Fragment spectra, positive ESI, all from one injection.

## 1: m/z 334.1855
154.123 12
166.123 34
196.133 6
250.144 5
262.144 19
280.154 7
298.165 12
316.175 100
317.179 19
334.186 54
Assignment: C15H28NO7+; most likely C15H27NO7 as [M+H]+. No structure assigned. (p = 0.92). Elutes at 1.0 min.
Peak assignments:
  154.123: C9H16NO+ loss of C6H12O6
  166.123: C10H16NO+ loss of C5H12O6
  196.133: C11H18NO2+ loss of C4H10O5
  250.144: C14H20NO3+ loss of CH8O4
  262.144: C15H20NO3+ loss of H8O4
  280.154: C15H22NO4+ loss of 3 H2O
  298.165: C15H24NO5+ loss of 2 H2O
  316.175: C15H26NO6+ loss of H2O
  334.186: C15H28NO7+ (precursor)

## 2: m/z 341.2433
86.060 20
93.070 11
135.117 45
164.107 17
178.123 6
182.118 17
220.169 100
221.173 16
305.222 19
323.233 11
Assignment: Ion formula C18H33N2O4+; adduct and structure open. (p = 0.95). Elutes at 2.2 min.
Peak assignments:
  86.060: C4H8NO+
  93.070: C7H9+
  135.117: C10H15+
  164.107: C10H14NO+ loss of C8H19NO3
  178.123: C11H16NO+ loss of C7H17NO3
  182.118: C10H16NO2+ loss of C8H17NO2
  220.169: C14H22NO+ loss of C4H11NO3
  305.222: C18H29N2O2+ loss of 2 H2O
  323.233: C18H31N2O3+ loss of H2O

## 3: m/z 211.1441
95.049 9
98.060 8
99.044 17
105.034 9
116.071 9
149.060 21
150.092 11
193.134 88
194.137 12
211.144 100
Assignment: C11H19N2O2+; most likely C11H18N2O2 as [M+H]+. No structure assigned. (p = 0.73). Elutes at 2.1 min.
Possible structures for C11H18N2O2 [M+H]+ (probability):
  0.35 8-(1H-imidazol-5-yl)octanoic acid, O=C(O)CCCCCCCc1cnc[nH]1
  0.65 not listed
Peak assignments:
  95.049: C6H7O+ loss of C5H12N2O
  98.060: C5H8NO+ loss of C6H11NO
  99.044: C5H7O2+ loss of C6H12N2
  105.034: C7H5O+ loss of C4H14N2O
  116.071: C5H10NO2+ loss of C6H9N
  150.092: C9H12NO+ loss of C2H7NO
  193.134: C11H17N2O+ loss of H2O
  211.144: C11H19N2O2+ (precursor)

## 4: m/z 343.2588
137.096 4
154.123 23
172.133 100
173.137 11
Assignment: Ion formula C18H35N2O4+; adduct and structure open. Likely class: Carboxylic acids and derivatives. (p = 1.00). Elutes at 1.1 min.
Peak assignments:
  137.096: C9H13O+
  154.123: C9H16NO+ loss of C9H19NO3
  172.133: C9H18NO2+ loss of C9H17NO2

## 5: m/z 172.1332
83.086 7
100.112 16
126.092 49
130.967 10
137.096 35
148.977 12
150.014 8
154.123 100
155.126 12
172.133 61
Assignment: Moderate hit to gabapentin, NCC1(CC(=O)O)CCCCC1; C9H17NO2 as [M+H]+. The formula is firmer than the structure. Elutes at 2.1 min.
Peak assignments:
  137.096: C9H13O+ loss of H2O + NH3
  154.123: C9H16NO+ loss of H2O
  172.133: C9H18NO2+ (precursor)

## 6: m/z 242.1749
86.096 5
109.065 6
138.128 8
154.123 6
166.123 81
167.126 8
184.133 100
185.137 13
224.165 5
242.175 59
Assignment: C13H24NO3+; most likely C13H23NO3 as [M+H]+. No structure assigned. (p = 0.95). Elutes at 2.0 min.
Peak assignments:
  86.096: C5H12N+ loss of C8H12O3
  109.065: C7H9O+ loss of C6H15NO2
  138.128: C9H16N+ loss of C4H8O3
  154.123: C9H16NO+ loss of C4H8O2
  166.123: C10H16NO+ loss of C3H8O2
  184.133: C10H18NO2+ loss of C3H6O
  224.165: C13H22NO2+ loss of H2O
  242.175: C13H24NO3+ (precursor)

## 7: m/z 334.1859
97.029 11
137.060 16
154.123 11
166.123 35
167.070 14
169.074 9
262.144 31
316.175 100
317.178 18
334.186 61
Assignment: Best ion formula, uncertain: C15H28NO7+. (p = 0.79). Elutes at 2.0 min.
Possible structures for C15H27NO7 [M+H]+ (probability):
  0.11 O=C(O)CCCC(=O)N1CCOCCOCCOCCOCC1
  0.04 CCCCC(C)NC1C(O)C=C(C(=O)O)OC1C(O)C(O)CO
  0.85 not listed
Peak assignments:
  97.029: C5H5O2+
  137.060: C8H9O2+ loss of C7H19NO5
  154.123: C9H16NO+ loss of C6H12O6
  166.123: C10H16NO+ loss of C5H12O6
  167.070: C9H11O3+ loss of C6H17NO4
  262.144: C15H20NO3+ loss of H8O4
  316.175: C15H26NO6+ loss of H2O
  334.186: C15H28NO7+ (precursor)

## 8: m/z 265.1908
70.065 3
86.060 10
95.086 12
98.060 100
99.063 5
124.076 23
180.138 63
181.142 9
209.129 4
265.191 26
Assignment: Ion formula C15H25N2O2+; adduct and structure open. (p = 0.99). Elutes at 2.4 min.
Peak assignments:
  86.060: C4H8NO+ loss of C11H17NO
  95.086: C7H11+ loss of C8H14N2O2
  98.060: C5H8NO+ loss of C10H17NO
  124.076: C7H10NO+ loss of C8H15NO
  180.138: C11H18NO+ loss of C4H7NO
  209.129: C11H17N2O2+ loss of C4H8
  265.191: C15H25N2O2+ (precursor)

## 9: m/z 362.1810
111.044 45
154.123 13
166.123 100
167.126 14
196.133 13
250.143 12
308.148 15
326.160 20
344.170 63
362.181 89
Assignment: Best ion formula, uncertain: C16H28NO8+. (p = 0.77). Elutes at 2.1 min.
Peak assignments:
  111.044: C6H7O2+
  154.123: C9H16NO+
  166.123: C10H16NO+ loss of C6H12O7
  196.133: C11H18NO2+ loss of C5H10O6
  250.143: C14H20NO3+ loss of C2H8O5
  308.148: C16H22NO5+ loss of 3 H2O
  326.160: C16H24NO6+ loss of 2 H2O
  344.170: C16H26NO7+ loss of H2O
  362.181: C16H28NO8+ (precursor)

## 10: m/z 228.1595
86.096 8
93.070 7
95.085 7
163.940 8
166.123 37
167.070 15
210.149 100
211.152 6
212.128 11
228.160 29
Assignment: Ion formula C12H22NO3+; adduct and structure open. (p = 0.99). Elutes at 1.8 min.
Peak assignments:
  86.096: C5H12N+ loss of C7H10O3
  93.070: C7H9+ loss of C5H13NO3
  95.085: C7H11+ loss of C5H11NO3
  166.123: C10H16NO+ loss of C2H6O2
  210.149: C12H20NO2+ loss of H2O
  212.128: C11H18NO3+ loss of CH4
  228.160: C12H22NO3+ (precursor)

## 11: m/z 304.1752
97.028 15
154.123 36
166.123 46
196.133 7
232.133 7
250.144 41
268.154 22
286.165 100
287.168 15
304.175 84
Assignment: C14H26NO6+; most likely C14H25NO6 as [M+H]+. No structure assigned. (p = 1.00). Elutes at 1.4 min.
Possible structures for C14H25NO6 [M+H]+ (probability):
  0.14 O=C(O)CC1(CNCC2(O)OCC(O)C2O)CCCCC1 (in silico)
  0.03 CC(C)CC1CC(=O)N(CC2(O)OCC(O)C(O)C2O)C1
  0.83 not listed
Peak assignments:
  97.028: C5H5O2+
  154.123: C9H16NO+ loss of C5H10O5
  166.123: C10H16NO+ loss of C4H10O5
  196.133: C11H18NO2+ loss of C3H8O4
  232.133: C14H18NO2+ loss of H8O4
  250.144: C14H20NO3+ loss of 3 H2O
  268.154: C14H22NO4+ loss of 2 H2O
  286.165: C14H24NO5+ loss of H2O
  304.175: C14H26NO6+ (precursor)

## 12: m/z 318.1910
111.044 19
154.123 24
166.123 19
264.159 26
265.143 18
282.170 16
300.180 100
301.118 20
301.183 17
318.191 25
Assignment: C15H28NO6+; most likely C15H27NO6 as [M+H]+. No structure assigned. (p = 0.91). Elutes at 2.3 min.
Peak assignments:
  111.044: C6H7O2+
  154.123: C9H16NO+ loss of C6H12O5
  166.123: C10H16NO+ loss of C5H12O5
  264.159: C15H22NO3+ loss of 3 H2O
  265.143: C15H21O4+ loss of 2 H2O + NH3
  282.170: C15H24NO4+ loss of 2 H2O
  300.180: C15H26NO5+ loss of H2O
  318.191: C15H28NO6+ (precursor)

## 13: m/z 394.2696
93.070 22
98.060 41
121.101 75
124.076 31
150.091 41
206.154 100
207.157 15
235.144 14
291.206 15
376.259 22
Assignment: Best ion formula, uncertain: C21H36N3O4+. (p = 0.80). Elutes at 2.6 min.
Peak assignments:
  93.070: C7H9+
  98.060: C5H8NO+
  121.101: C9H13+
  124.076: C7H10NO+
  150.091: C9H12NO+
  206.154: C13H20NO+ loss of C8H16N2O3
  235.144: C13H19N2O2+ loss of C8H17NO2
  291.206: C17H27N2O2+ loss of C4H9NO2
  376.259: C21H34N3O3+ loss of H2O

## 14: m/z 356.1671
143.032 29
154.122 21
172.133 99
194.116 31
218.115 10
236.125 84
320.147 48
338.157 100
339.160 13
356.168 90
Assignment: C15H27NNaO7+; most likely C15H27NO7 as [M+Na]+. No structure assigned. (p = 0.93). Elutes at 1.0 min.
Peak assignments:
  143.032: C4H8NaO4+
  154.122: C9H16NO+
  172.133: C9H18NO2+ loss of C6H9NaO5
  194.116: C9H17NNaO2+ loss of C6H10O5
  218.115: C11H17NNaO2+ loss of C4H10O5
  236.125: C11H19NNaO3+ loss of C4H8O4
  338.157: C15H25NNaO6+ loss of H2O
  356.168: C15H27NNaO7+ (precursor)

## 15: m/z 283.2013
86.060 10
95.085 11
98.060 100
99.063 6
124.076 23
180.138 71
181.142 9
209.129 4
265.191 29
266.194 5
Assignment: Ion formula C15H27N2O3+; adduct and structure open. (p = 0.96). Elutes at 2.4 min.
Peak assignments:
  86.060: C4H8NO+ loss of C11H19NO2
  95.085: C7H11+ loss of C8H16N2O3
  98.060: C5H8NO+ loss of C10H19NO2
  124.076: C7H10NO+ loss of C8H17NO2
  180.138: C11H18NO+ loss of C4H9NO2
  209.129: C11H17N2O2+ loss of C4H10O
  265.191: C15H25N2O2+ loss of H2O

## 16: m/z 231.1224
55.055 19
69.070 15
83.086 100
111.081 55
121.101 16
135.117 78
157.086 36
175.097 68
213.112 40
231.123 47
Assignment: Ion formula C11H19O5+; adduct and structure open. (p = 1.00). Elutes at 2.6 min.
Peak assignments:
  55.055: C4H7+ loss of C7H12O5
  69.070: C5H9+ loss of C6H10O5
  83.086: C6H11+ loss of C5H8O5
  111.081: C7H11O+ loss of C4H8O4
  121.101: C9H13+ loss of C2H6O5
  135.117: C10H15+ loss of CH4O5
  157.086: C8H13O3+ loss of C3H6O2
  175.097: C8H15O4+ loss of C3H4O
  213.112: C11H17O4+ loss of H2O
  231.123: C11H19O5+ (precursor)

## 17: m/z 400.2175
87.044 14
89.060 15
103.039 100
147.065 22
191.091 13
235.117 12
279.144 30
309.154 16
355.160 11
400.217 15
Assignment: C16H34NO10+; most likely C16H30O10 as [M+NH4]+. No structure assigned. Likely class: Carboxylic acids and derivatives. (p = 0.90). Elutes at 2.3 min.
Possible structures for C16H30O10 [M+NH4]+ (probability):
  0.14 COC(=O)CCOCCOCCOCCOCCOCCOCC(=O)O
  0.11 CCOC(=O)COCCOCCOCCOCCOCCOCC(=O)O (in silico)
  0.75 not listed
Peak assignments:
  87.044: C4H7O2+
  89.060: C4H9O2+
  103.039: C4H7O3+
  147.065: C6H11O4+
  191.091: C8H15O5+
  235.117: C10H19O6+ loss of C6H15NO4
  279.144: C12H23O7+ loss of C4H11NO3
  309.154: C13H25O8+ loss of C3H9NO2
  355.160: C14H27O10+ loss of C2H7N
  400.217: C16H34NO10+ (precursor)

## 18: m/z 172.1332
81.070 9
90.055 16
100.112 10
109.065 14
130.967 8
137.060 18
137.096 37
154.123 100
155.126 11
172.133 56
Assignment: Ion formula C9H18NO2+; adduct and structure open. (p = 1.00). Elutes at 1.4 min.
Possible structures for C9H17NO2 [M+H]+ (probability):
  0.49 gabapentin, NCC1(CC(=O)O)CCCCC1
  0.51 not listed
Peak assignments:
  81.070: C6H9+ loss of C3H9NO2
  90.055: C3H8NO2+ loss of C6H10
  100.112: C6H14N+ loss of C3H4O2
  109.065: C7H9O+ loss of C2H9NO
  137.096: C9H13O+ loss of H2O + NH3
  154.123: C9H16NO+ loss of H2O
  172.133: C9H18NO2+ (precursor)

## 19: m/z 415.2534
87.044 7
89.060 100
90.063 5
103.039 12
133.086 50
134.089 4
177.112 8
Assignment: C18H38O10, [M+H]+: Nonaethylene glycol or an isomer (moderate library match). C(COCCOCCOCCOCCOCCOCCO)OCCOCCO. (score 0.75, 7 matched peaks). Elutes at 2.5 min.
Peak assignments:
  87.044: C4H7O2+
  89.060: C4H9O2+
  133.086: C6H13O3+
  177.112: C8H17O4+

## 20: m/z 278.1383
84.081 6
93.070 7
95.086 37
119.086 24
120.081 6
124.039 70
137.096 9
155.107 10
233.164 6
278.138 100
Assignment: Ion formula C15H20NO4+; adduct and structure open. (p = 0.95). Elutes at 2.2 min.
Peak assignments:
  84.081: C5H10N+ loss of C10H10O4
  93.070: C7H9+ loss of C8H11NO4
  95.086: C7H11+ loss of C8H9NO4
  119.086: C9H11+ loss of C6H9NO4
  120.081: C8H10N+ loss of C7H10O4
  124.039: C6H6NO2+ loss of C9H14O2
  137.096: C9H13O+ loss of C6H7NO3
  155.107: C9H15O2+ loss of C6H5NO2
  278.138: C15H20NO4+ (precursor)

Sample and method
Species: Homo sapiens
MS platform: Q Exactive
Study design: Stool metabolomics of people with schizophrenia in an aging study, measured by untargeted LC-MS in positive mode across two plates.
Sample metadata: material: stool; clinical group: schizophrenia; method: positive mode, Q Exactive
Project: Schizophrenia and aging study
Repository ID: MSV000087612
